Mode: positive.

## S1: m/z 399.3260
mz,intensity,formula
173.0962,663,C12H13O+
175.1118,344,C12H15O+
191.1068,999,C12H15O2+
201.1273,73,C14H17O+
213.1273,93,C15H17O+
215.1429,86,C15H19O+
227.1429,78,C16H19O+
241.1590,72,C17H21O+
381.3151,507,
399.3261,365,C27H43O2+ (precursor)
Best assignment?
Likely formula C27H42O2 ([M+H]+, ion C27H43O2+). Likely class: Steroids and steroid derivatives. Observed at 9.4 min.
Ranked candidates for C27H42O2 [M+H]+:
CC(C)CCCC(C)C1CCC2C3=C(CCC21C)C1(C)CCC(O)CC1=CC3=O, p=0.44
CC1=C(C=CC2=CCCC3(C)C2CCC3C(C)CCCC(C)C)CC(O)CC1=O, p=0.06
something else, p=0.50

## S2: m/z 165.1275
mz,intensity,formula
79.0549,194,C6H7+ (loss of C5H10O)
81.0706,228,C6H9+ (loss of C5H8O)
91.0549,230,C7H7+ (loss of C4H10O)
93.0704,248,C7H9+ (loss of C4H8O)
95.0498,999,C6H7O+ (loss of C5H10)
95.0861,168,C7H11+ (loss of C4H6O)
97.0654,120,C6H9O+ (loss of C5H8)
105.0703,218,C8H9+ (loss of C3H8O)
119.0859,140,C9H11+ (loss of C2H6O)
165.1275,252,C11H17O+ (precursor)
What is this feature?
The ion is C11H17O+. Observed at 4.3 min.

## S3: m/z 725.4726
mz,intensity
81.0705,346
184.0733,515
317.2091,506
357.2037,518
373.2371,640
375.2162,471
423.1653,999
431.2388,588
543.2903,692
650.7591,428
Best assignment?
No annotation. Observed at 6.9 min.

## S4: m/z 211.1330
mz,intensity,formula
81.0705,153,C6H9+
107.0860,122,C8H11+
109.0652,97,C7H9O+
123.0809,113,C8H11O+ (loss of C4H8O2)
133.1014,90,C10H13+ (loss of C2H6O3)
137.0599,999,C8H9O2+ (loss of C4H10O)
137.0961,97,C9H13O+ (loss of C3H6O2)
152.1197,141,
165.1276,151,C11H17O+ (loss of CH2O2)
211.1328,183,C12H19O3+ (precursor)
Which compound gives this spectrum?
Likely formula C12H18O3 ([M+H]+, ion C12H19O3+). Observed at 5.5 min.
Ranked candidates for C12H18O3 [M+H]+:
Vanillyl butyl ether, CCCCOCc1ccc(O)c(OC)c1, p=0.07
methyl 2-butyl-4,5-dimethylfuran-3-carboxylate, CCCCc1oc(C)c(C)c1C(=O)OC, p=0.03
something else, p=0.90

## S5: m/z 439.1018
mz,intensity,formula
81.0341,91,C5H5O+
172.0874,63,C10H10N3+
243.0881,234,
323.1147,93,
341.1252,260,C17H17N4O4+ (loss of H3PO4)
359.1365,137,C17H19N4O5+ (loss of HPO3)
396.0956,289,C16H19N3O7P+ (loss of HNCO)
397.0795,59,C16H18N2O8P+ (loss of CH2N2)
421.0914,256,C17H18N4O7P+ (loss of H2O)
439.1017,999,C17H20N4O8P+ (precursor)
Which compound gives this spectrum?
The ion is C17H20N4O8P+. Observed at 3.1 min.

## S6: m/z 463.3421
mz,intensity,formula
79.0549,427,C6H7+
81.0706,501,C6H9+
95.0861,712,C7H11+
105.0704,932,C8H9+
107.0497,999,C7H7O+
123.0809,397,C8H11O+
133.0651,280,C9H9O+
151.0756,682,C9H11O2+
313.2736,315,
463.3422,977,C28H47O5+ (precursor)
Identity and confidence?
The ion is C28H47O5+. Observed at 7.8 min.

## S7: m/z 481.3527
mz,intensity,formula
81.0706,297,C6H9+
95.0861,440,C7H11+
105.0704,845,C8H9+
107.0496,584,C7H7O+
123.0808,397,C8H11O+
133.0649,358,C9H9O+
151.0755,615,C9H11O2+
225.1125,310,C12H17O4+
313.2738,999,C19H37O3+
463.3424,586,C28H47O5+ (loss of H2O)
Annotation?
Tentative composition C28H49O6+. Observed at 7.8 min.

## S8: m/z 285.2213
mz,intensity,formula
131.0858,502,C10H11+
145.1013,296,C11H13+
148.0761,240,
159.1171,304,C12H15+
169.1009,259,C13H13+
171.1171,293,C13H15+
173.1328,492,C13H17+
213.1641,400,C16H21+ (loss of C4H8O)
267.2112,389,C20H27+ (loss of H2O)
285.2212,999,C20H29O+ (precursor)
What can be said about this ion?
The ion is C20H29O+. Observed at 5.0 min.

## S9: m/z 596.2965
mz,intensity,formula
86.0971,193,C5H12N+
104.1075,999,C5H14NO+
146.9819,177,C2H5NaO4P+
247.0942,45,
262.0205,44,
275.0303,36,
371.0872,85,C14H21NaO8P+
413.2303,250,
537.2230,627,C25H39NaO9P+ (loss of C3H9N)
596.2974,116,C28H48NNaO9P+ (precursor)
Annotation?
Likely formula C28H48NO9P ([M+Na]+, ion C28H48NNaO9P+). Likely class: Glycerophospholipids. Observed at 4.3 min.

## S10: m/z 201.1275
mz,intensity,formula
91.0550,158,C7H7+
117.0704,998,C9H9+ (loss of C5H8O)
128.9513,254,
129.0702,177,C10H9+ (loss of C4H8O)
129.9532,227,
131.0856,195,C10H11+ (loss of C4H6O)
141.0705,239,C11H9+ (loss of C3H8O)
155.0858,176,C12H11+ (loss of C2H6O)
183.1170,488,C14H15+ (loss of H2O)
201.1277,999,C14H17O+ (precursor)
Annotation?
The ion is C14H17O+. Observed at 5.2 min.

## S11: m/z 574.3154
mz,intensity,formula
86.0971,159,C5H12N+
104.1075,590,C5H14NO+
125.0001,68,C2H6O4P+
184.0736,999,C5H15NO4P+
538.2934,36,
556.3040,246,C28H47NO8P+ (loss of H2O)
Best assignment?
Likely formula C28H48NO9P ([M+H]+, ion C28H49NO9P+). Observed at 4.2 min.

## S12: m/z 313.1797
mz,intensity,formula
79.0550,41,C6H7+
91.0548,74,C7H7+
95.0497,999,C6H7O+
105.0704,45,C8H9+
117.0703,64,C9H9+
129.0704,42,C10H9+
143.0859,50,C11H11+
147.0806,311,C10H11O+
247.1333,140,C15H19O3+ (loss of C5H6)
313.1796,62,C20H25O3+ (precursor)
Which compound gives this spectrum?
The ion is C20H25O3+. Observed at 4.9 min.

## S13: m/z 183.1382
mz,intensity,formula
79.0549,202,C6H7+
81.0705,999,C6H9+
91.0548,114,C7H7+ (loss of C4H12O2)
95.0497,325,C6H7O+ (loss of C5H12O)
95.0861,521,C7H11+ (loss of C4H8O2)
99.0810,466,C6H11O+ (loss of C5H8O)
105.0704,90,C8H9+ (loss of C3H10O2)
109.0652,174,C7H9O+ (loss of C4H10O)
113.9641,284,
165.1276,324,C11H17O+ (loss of H2O)
What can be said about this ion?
The ion is C11H19O2+. Observed at 4.6 min.

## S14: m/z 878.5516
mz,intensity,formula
86.0971,427,C5H12N+
104.1071,47,C5H14NO+
125.0010,44,
146.9821,109,C2H5NaO4P+
184.0736,522,
339.2909,37,
357.2036,47,
695.4862,999,
819.4778,160,
878.5464,125,C46H82NNaO11P+ (precursor)
What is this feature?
Likely formula C46H82NO11P ([M+Na]+, ion C46H82NNaO11P+). Likely class: Glycerophospholipids. Observed at 6.9 min.

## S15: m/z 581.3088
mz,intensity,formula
153.0526,34,C6H10NaO3+
191.0687,66,C9H12NaO3+
277.1054,43,C13H18NaO5+
339.1930,133,
347.1453,31,
357.2036,174,C20H30NaO4+
413.2312,50,C23H34NaO5+
415.1730,112,C21H28NaO7+
416.1823,33,C21H29NaO7+•
581.3091,999,C32H46NaO8+ (precursor)
Annotation?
Likely formula C32H46O8 ([M+Na]+, ion C32H46NaO8+). Observed at 5.9 min.

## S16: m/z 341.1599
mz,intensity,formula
79.0552,84,C6H7+
91.0550,155,C7H7+
93.0705,539,C7H9+
105.0704,204,C8H9+
107.0859,150,C8H11+
119.0858,160,C9H11+
133.1017,122,C10H13+
147.1170,999,C11H15+
165.1275,386,C11H17O+
277.1440,106,C16H21O4+ (loss of CH2O2 + H2O)
Identity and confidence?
The ion is C17H25O7+. Observed at 3.1 min.

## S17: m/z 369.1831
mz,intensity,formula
79.0552,218,C6H7+
99.0810,439,C6H11O+
107.0499,153,C7H7O+
121.0657,162,C8H9O+
129.0709,179,C10H9+
151.1119,999,C10H15O+
155.0856,165,C12H11+
157.1022,136,C12H13+
199.1133,220,C14H15O+
333.2048,238,
Annotation?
Likely formula C20H29ClO4 ([M+H]+, ion C20H30ClO4+). This ion alone may not settle the call. Observed at 5.4 min.

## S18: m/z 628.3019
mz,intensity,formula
86.0970,180,C5H12N+
104.1075,784,C5H14NO+
125.0001,78,
184.0735,999,C4H11FN3O4+
556.3077,31,
592.2814,55,C34H37F3N3O3+ (loss of 2 H2O)
610.2891,158,C34H39F3N3O4+ (loss of H2O)
Which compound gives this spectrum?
C34H41F3N3O5+ fits the precursor and fragments; [M+H]+ of C34H40F3N3O5. Structure not assigned. Observed at 4.1 min.

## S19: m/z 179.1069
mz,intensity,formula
88.9691,29,
105.0700,29,C8H9+ (loss of C3H6O2)
123.0806,19,C8H11O+ (loss of C3H4O)
128.9511,224,
133.0649,37,C9H9O+ (loss of C2H6O)
146.9612,88,
151.0755,282,C9H11O2+ (loss of C2H4)
155.9745,24,
169.9772,27,
179.1068,999,C11H15O2+ (precursor)
Identity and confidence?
Likely formula C11H14O2 ([M+H]+, ion C11H15O2+). Observed at 5.1 min.

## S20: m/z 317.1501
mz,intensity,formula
134.0605,77,C8H8NO+
136.0759,230,C8H10NO+
148.0758,751,C9H10NO+
166.0864,749,C9H12NO2+
174.0920,80,C11H12NO+
176.0709,62,C10H10NO2+
194.0814,999,C10H12NO3+
229.1340,116,C14H17N2O+ (loss of C3H4O3)
271.1441,239,C16H19N2O2+ (loss of CH2O2)
299.1379,130,
Best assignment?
Likely formula C17H20N2O4 ([M+H]+, ion C17H21N2O4+). Observed at 3.8 min.
Ranked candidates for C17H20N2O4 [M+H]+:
Cc1c(C=O)[nH]c(Cc2[nH]c(C=O)c(C)c2CCC(=O)O)c1C (in silico), p=0.13
Cc1c(C=O)[nH]c(Cc2[nH]c(C=O)c(CCC(=O)O)c2C)c1C (in silico), p=0.03
something else, p=0.84

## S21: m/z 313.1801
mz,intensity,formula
95.0498,999,C6H7O+
105.0709,63,C8H9+
109.0654,110,C7H9O+
129.0704,95,C10H9+
155.0863,67,C12H11+
181.1024,64,C14H13+
199.1116,80,C14H15O+
247.1331,215,C15H19O3+ (loss of C5H6)
295.1705,69,C20H23O2+ (loss of H2O)
313.1800,243,C20H25O3+ (precursor)
What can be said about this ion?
The ion is C20H25O3+. Observed at 4.3 min.

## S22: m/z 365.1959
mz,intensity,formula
79.0550,137,C6H7+
91.0547,112,C7H7+
93.0705,174,C7H9+
97.0653,119,C6H9O+
105.0705,70,C8H9+
107.0496,135,C7H7O+
115.0759,157,C6H11O2+
121.0652,999,C8H9O+
149.0600,380,C9H9O2+
259.1338,71,C16H19O3+
Annotation?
The ion is C20H29O6+. Observed at 4.0 min.

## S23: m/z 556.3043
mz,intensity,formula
86.0971,143,C5H12N+
104.1075,235,C5H14NO+
125.0002,56,C2H6O4P+
184.0736,999,C5H15NO4P+
556.3041,85,C28H47NO8P+ (precursor)
Identity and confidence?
The ion is C28H47NO8P+. Likely class: Glycerophospholipids. Observed at 4.7 min.

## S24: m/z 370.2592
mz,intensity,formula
91.0548,973,C7H7+
93.0704,557,C7H9+
105.0704,534,C8H9+
117.0702,999,C9H9+
129.0703,553,C10H9+
131.0857,728,C10H11+
141.0701,510,C11H9+
177.1275,599,C12H17O+
183.1170,585,C14H15+
217.1220,494,
Which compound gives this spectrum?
Likely formula C20H32O5 ([M+NH4]+, ion C20H36NO5+). Observed at 4.4 min.

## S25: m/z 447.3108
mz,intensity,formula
81.0705,102,C6H9+
95.0861,784,C7H11+
109.1015,90,C8H13+
123.1170,64,C9H15+
127.0756,78,C7H11O2+
145.1012,67,C11H13+
191.1072,81,C12H15O2+
207.2115,78,C15H27+
257.2278,78,C19H29+
303.2321,999,C20H31O2+
Which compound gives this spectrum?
The ion is C27H43O5+. Observed at 8.3 min.

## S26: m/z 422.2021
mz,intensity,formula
79.0550,80,C6H7+
95.0861,50,C7H11+
104.1074,47,
105.0704,773,C8H9+
107.0497,107,C7H7O+
123.0808,241,C8H11O+
133.0650,522,C9H9O+
151.0755,999,C9H11O2+
184.0738,102,C9H12O4+•
225.1124,785,C12H17O4+
Best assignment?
Likely formula C18H28O10 ([M+NH4]+, ion C18H32NO10+). Likely class: Prenol lipids. Observed at 3.1 min.

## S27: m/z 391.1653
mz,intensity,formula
149.0235,908,C8H5O3+
167.0344,64,C8H7O4+
355.1882,999,C20H28NaO4+ (loss of HCl)
391.1646,530,C20H29ClNaO4+ (precursor)
What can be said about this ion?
Likely formula C20H29ClO4 ([M+Na]+, ion C20H29ClNaO4+). Observed at 5.4 min.

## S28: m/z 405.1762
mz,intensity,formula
79.0549,96,C6H7+
95.0862,71,C7H11+
105.0704,999,C8H9+
107.0496,153,C7H7O+
109.0652,44,C7H9O+
123.0808,311,C8H11O+
129.0549,49,C6H9O3+
133.0651,558,C9H9O+
151.0756,887,C9H11O2+
225.1124,469,C12H17O4+
What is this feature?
The ion is C18H29O10+. This ion alone may not settle the call. Observed at 3.1 min.

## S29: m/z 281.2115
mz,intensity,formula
91.0547,286,C7H7+
93.0705,114,C7H9+
99.0810,999,C6H11O+
107.0495,302,C7H7O+
147.1171,210,C11H15+
151.1118,235,C10H15O+
163.1118,274,C11H15O+
165.1275,559,C11H17O+
175.1121,248,
263.2006,318,C17H27O2+ (loss of H2O)
Annotation?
The ion is C17H29O3+. Observed at 6.0 min.

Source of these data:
Sample origin: Stachytarpheta cayennensis
MS platform: Q Exactive
Latitude and longitude as deposited: 21.64 N, 158.07 W
Extract: methanol-water (4:1)
Method: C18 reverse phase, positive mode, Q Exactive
Material: plant
Data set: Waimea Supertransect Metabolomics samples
